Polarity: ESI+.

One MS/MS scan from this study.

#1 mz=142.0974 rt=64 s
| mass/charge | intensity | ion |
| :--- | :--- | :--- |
| 125.0709 | 100 | C6H9N2O+ loss of NH3 |
| 113.9637 | 67 |  |
| 97.0760 | 40 | C5H9N2+ loss of CH3NO |
| 131.9742 | 32 |  |
| 142.0975 | 29 | precursor |
| 84.0445 | 22 | C4H6NO+ loss of C2H6N2 |
| 90.9477 | 17 |  |
| 83.0604 | 14 | C4H7N2+ loss of C2H5NO |
| 82.0652 | 12 | C5H8N+ loss of CH4N2O |
| 99.0553 | 12 | C4H7N2O+ loss of C2H5N |
| 80.0496 | 10 | C5H6N+ loss of CH6N2O |
| 116.9660 | 8 |  |
| 118.9630 | 6 |  |
| 101.0710 | 6 | C4H9N2O+ loss of C2H3N |
| 108.0441 | 4 |  |
| 108.9580 | 4 |  |
| 85.0399 | 3 |  |
Likely formula C6H11N3O ([M+H]+, ion C6H12N3O+).
